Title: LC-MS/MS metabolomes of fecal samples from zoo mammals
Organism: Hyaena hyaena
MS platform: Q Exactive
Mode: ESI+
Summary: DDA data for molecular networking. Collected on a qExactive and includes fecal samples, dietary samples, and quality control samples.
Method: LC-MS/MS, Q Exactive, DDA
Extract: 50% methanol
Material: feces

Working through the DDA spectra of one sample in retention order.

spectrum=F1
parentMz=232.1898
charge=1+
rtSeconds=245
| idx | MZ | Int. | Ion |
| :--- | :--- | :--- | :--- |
| 1 | 57.0702 | 19 | C4H9+ |
| 2 | 71.0856 | 21 | C5H11+ |
| 3 | 73.0284 | 27 | C3H5O2+ |
| 4 | 102.0549 | 169 | C4H8NO2+ |
| 5 | 103.0628 | 19 |  |
| 6 | 105.9631 | 24 |  |
| 7 | 116.0706 | 473 | C5H10NO2+ |
| 8 | 214.1801 | 31 | C12H24NO2+ loss of H2O |
| 9 | 232.1906 | 1000 | C12H26NO3+ precursor |
END
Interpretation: Ion C12H26NO3+, likely [M+H]+ of C12H25NO3; structure open. (p = 0.88)

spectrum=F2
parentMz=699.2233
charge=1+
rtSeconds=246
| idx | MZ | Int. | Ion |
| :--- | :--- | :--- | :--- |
| 1 | 106.0651 | 1000 | C7H8N+ |
| 2 | 160.0426 | 179 | C6H10NO2S+ |
| 3 | 163.0865 | 62 | C9H11N2O+ |
| 4 | 174.0547 | 102 | C10H8NO2+ |
| 5 | 191.0815 | 61 | C10H11N2O2+ |
| 6 | 192.0480 | 56 | C10H10NOS+ |
| 7 | 201.0658 | 105 |  |
| 8 | 259.0706 | 64 |  |
| 9 | 279.1123 | 47 |  |
| 10 | 333.0898 | 156 |  |
END
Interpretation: Composition C32H39N6O8S2+; not identified further. Class: Peptidomimetics. (p = 0.99)

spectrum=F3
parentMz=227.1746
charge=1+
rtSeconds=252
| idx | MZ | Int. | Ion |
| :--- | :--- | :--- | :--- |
| 1 | 86.0964 | 1000 | C5H12N+ |
| 2 | 113.9636 | 55 |  |
| 3 | 114.0914 | 97 | C6H12NO+ |
| 4 | 154.1590 | 104 | C10H20N+ loss of C2H3NO2 |
| 5 | 163.9404 | 43 |  |
| 6 | 178.0988 | 144 |  |
| 7 | 181.0859 | 443 |  |
| 8 | 181.9509 | 45 |  |
| 9 | 182.1541 | 322 | C11H20NO+ loss of CH3NO |
| 10 | 194.0937 | 83 |  |
| 11 | 199.1803 | 122 | C11H23N2O+ loss of CO |
| 12 | 209.1171 | 176 |  |
| 13 | 227.1754 | 540 | C12H23N2O2+ precursor |
END
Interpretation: Composition C12H23N2O2+; not identified further. Class: Carboxylic acids and derivatives. (p = 0.98).
Candidates, with the chance of each: Cyclo(L-leucyl-leucyl), CC(C)CC1NC(=O)C(CC(C)C)NC1=O as [M+H]+ (0.21); Cyclo-(Leu-Ile), CCC(C)C1N=C(O)C(CC(C)C)N=C1O as [M+H]+ (0.15); Leucylleucine, CC(C)CC(N)C(=O)NC(CC(C)C)C(=O)O as [M+H-H2O]+ (0.12); something else (0.52)

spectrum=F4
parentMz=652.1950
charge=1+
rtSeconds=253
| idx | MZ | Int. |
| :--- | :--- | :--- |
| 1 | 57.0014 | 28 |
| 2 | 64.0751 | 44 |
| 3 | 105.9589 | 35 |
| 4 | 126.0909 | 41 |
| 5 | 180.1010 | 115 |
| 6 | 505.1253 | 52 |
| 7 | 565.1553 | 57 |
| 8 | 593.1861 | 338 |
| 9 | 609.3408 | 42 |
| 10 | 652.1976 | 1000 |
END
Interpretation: No annotation.

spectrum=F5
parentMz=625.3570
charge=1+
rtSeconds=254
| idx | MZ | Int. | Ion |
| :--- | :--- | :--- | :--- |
| 1 | 180.1021 | 40 | C10H14NO2+ |
| 2 | 289.1545 | 49 | C16H21N2O3+ |
| 3 | 301.1544 | 272 | C17H21N2O3+ |
| 4 | 329.1484 | 88 | C18H21N2O4+ |
| 5 | 343.1652 | 253 | C19H23N2O4+ |
| 6 | 344.1726 | 804 | C19H24N2O4+• |
| 7 | 377.1706 | 76 | C19H25N2O6+ |
| 8 | 468.2488 | 1000 | C26H34N3O5+ |
| 9 | 469.2561 | 52 |  |
| 10 | 593.3332 | 188 | C33H45N4O6+ loss of CH4O |
END
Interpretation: Ion C34H49N4O7+, likely [M+H]+ of C34H48N4O7; structure open. Class: Tetrapyrroles and derivatives. (p = 0.97)

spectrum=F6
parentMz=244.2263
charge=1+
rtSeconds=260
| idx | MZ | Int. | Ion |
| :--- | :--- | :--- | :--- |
| 1 | 62.0604 | 15 | C2H8NO+ |
| 2 | 81.0697 | 14 | C6H9+ |
| 3 | 85.1012 | 96 | C6H13+ |
| 4 | 95.0855 | 44 | C7H11+ |
| 5 | 97.1013 | 13 | C7H13+ |
| 6 | 113.0961 | 190 | C7H13O+ |
| 7 | 156.1750 | 31 | C10H22N+ loss of C4H8O2 |
| 8 | 169.1223 | 83 |  |
| 9 | 170.1255 | 16 |  |
| 10 | 183.1747 | 105 | C12H23O+ loss of C2H7NO |
| 11 | 203.0608 | 59 |  |
| 12 | 221.0707 | 48 |  |
| 13 | 226.2166 | 102 | C14H28NO+ loss of H2O |
| 14 | 244.2269 | 1000 | C14H30NO2+ precursor |
END
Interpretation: Ion C14H30NO2+, likely [M+H]+ of C14H29NO2; structure open. (p = 0.91).
Candidates for C14H29NO2 [M+H]+, with the chance of each: CCCCCCC(=O)CCCCCNCCO (in silico) (0.12); something else (0.88)

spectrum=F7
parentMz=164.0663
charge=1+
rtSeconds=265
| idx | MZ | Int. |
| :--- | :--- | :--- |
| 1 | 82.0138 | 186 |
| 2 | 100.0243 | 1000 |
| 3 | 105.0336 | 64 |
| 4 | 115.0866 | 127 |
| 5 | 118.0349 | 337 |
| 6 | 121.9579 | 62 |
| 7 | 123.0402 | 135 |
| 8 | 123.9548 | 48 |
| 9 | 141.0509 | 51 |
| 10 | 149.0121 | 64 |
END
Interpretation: Unassigned.

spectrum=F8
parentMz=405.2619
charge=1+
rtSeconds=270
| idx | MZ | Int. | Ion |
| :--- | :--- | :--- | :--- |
| 1 | 95.0856 | 140 | C7H11+ |
| 2 | 157.1010 | 129 | C12H13+ |
| 3 | 209.1329 | 416 | C16H17+ |
| 4 | 223.1483 | 181 |  |
| 5 | 227.1429 | 322 | C16H19O+ |
| 6 | 245.1539 | 215 | C16H21O2+ |
| 7 | 305.2261 | 137 | C23H29+ |
| 8 | 315.2102 | 258 | C24H27+ loss of H10O5 |
| 9 | 323.2368 | 209 | C23H31O+ loss of CH6O4 |
| 10 | 333.2209 | 766 | C24H29O+ loss of H8O4 |
| 11 | 341.2465 | 129 | C23H33O2+ loss of CH2O2 + H2O |
| 12 | 351.2315 | 1000 | C24H31O2+ loss of 3 H2O |
| 13 | 369.2422 | 800 | C24H33O3+ loss of 2 H2O |
| 14 | 387.2532 | 444 | C24H35O4+ loss of H2O |
END
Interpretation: Ion C24H37O5+, likely [M+H]+ of C24H36O5; structure open. Class: Steroids and steroid derivatives. (p = 0.83).
Candidates for C24H36O5 [M+H]+, with the chance of each: 12alpha-hydroxy-3,7-diketocholanic acid, CC(CCC(=O)O)C1CCC2C3C(=O)CC4CC(=O)CCC4(C)C3CC(O)C12C (0.15); 3alpha,12alpha-Dihydroxy-6-oxo-5beta-chol-7-en-24-oic Acid, CC(CCC(=O)O)C1CCC2C3=CC(=O)C4CC(O)CCC4(C)C3CC(O)C21C (0.09); 6,7-diketolithocholic acid, CC(CCC(=O)O)C1CCC2C3C(=O)C(=O)C4CC(O)CCC4(C)C3CCC12C (0.04); 3alpha-Hydroxy-1,7-dioxo-5beta-cholan-24-oic Acid, CC(CCC(=O)O)C1CCC2C3C(=O)CC4CC(O)CC(=O)C4(C)C3CCC12C (0.04); 2beta,3beta-Dihydroxy-6-oxo-5alpha-chol-7-en-24-oic acid, CC(CCC(=O)O)C1CCC2C3=CC(=O)C4CC(O)C(O)CC4(C)C3CCC21C (0.03); something else (0.65)

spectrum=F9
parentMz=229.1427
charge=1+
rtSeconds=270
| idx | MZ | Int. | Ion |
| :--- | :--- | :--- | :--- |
| 1 | 57.0338 | 113 | C3H5O+ |
| 2 | 67.0543 | 94 | C5H7+ |
| 3 | 85.0284 | 116 | C4H5O2+ |
| 4 | 93.0699 | 186 | C7H9+ |
| 5 | 95.0855 | 859 | C7H11+ |
| 6 | 109.1012 | 422 | C8H13+ |
| 7 | 113.0597 | 91 | C6H9O2+ |
| 8 | 119.0856 | 306 | C9H11+ |
| 9 | 137.0961 | 406 | C9H13O+ loss of C3H8O3 |
| 10 | 155.1067 | 1000 | C9H15O2+ loss of C3H6O2 |
| 11 | 164.9846 | 292 |  |
| 12 | 188.0005 | 116 |  |
| 13 | 209.0601 | 202 |  |
| 14 | 229.1429 | 428 | C12H21O4+ precursor |
END
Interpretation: Ion C12H21O4+, likely [M+H]+ of C12H20O4; structure open. (p = 0.94)

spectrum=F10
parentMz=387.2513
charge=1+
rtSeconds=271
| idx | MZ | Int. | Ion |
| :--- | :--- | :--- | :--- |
| 1 | 83.0856 | 174 | C6H11+ |
| 2 | 95.0856 | 171 | C7H11+ |
| 3 | 99.0442 | 190 | C5H7O2+ |
| 4 | 111.0805 | 166 | C7H11O+ |
| 5 | 157.1015 | 162 | C12H13+ |
| 6 | 209.1322 | 327 | C16H17+ |
| 7 | 213.1620 | 207 |  |
| 8 | 227.1430 | 347 | C16H19O+ |
| 9 | 286.1929 | 284 | C19H26O2+• |
| 10 | 315.2095 | 249 | C24H27+ loss of H8O4 |
| 11 | 333.2214 | 779 | C24H29O+ loss of 3 H2O |
| 12 | 351.2314 | 975 | C24H31O2+ loss of 2 H2O |
| 13 | 369.2420 | 683 | C24H33O3+ loss of H2O |
| 14 | 387.2530 | 1000 | C24H35O4+ precursor |
END
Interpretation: Composition C24H35O4+; not identified further. Class: Steroids and steroid derivatives. (p = 1.00)

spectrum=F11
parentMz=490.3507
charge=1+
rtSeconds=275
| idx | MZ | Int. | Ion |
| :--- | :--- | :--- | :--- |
| 1 | 70.0652 | 66 | C4H8N+ |
| 2 | 161.0962 | 41 | C11H13O+ |
| 3 | 161.1326 | 46 | C12H17+ |
| 4 | 255.2105 | 83 | C19H27+ |
| 5 | 273.2209 | 363 | C19H29O+ |
| 6 | 383.2941 | 344 | C26H39O2+ |
| 7 | 412.3205 | 267 | C27H42NO2+ loss of C2H6O3 |
| 8 | 430.3312 | 1000 | C27H44NO3+ loss of C2H4O2 |
| 9 | 472.3418 | 90 | C29H46NO4+ loss of H2O |
| 10 | 490.3522 | 185 | C29H48NO5+ precursor |
END
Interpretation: Composition C29H48NO5+; not identified further. Class: Steroids and steroid derivatives. (p = 0.99)

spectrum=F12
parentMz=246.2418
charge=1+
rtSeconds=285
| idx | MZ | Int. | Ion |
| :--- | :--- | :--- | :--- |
| 1 | 74.0601 | 104 | C3H8NO+ |
| 2 | 184.2060 | 863 | C12H26N+ loss of C2H6O2 |
| 3 | 228.2323 | 60 | C14H30NO+ loss of H2O |
| 4 | 246.2427 | 1000 | C14H32NO2+ precursor |
END
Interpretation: Ion C14H32NO2+, likely [M+H]+ of C14H31NO2; structure open. (p = 0.94)
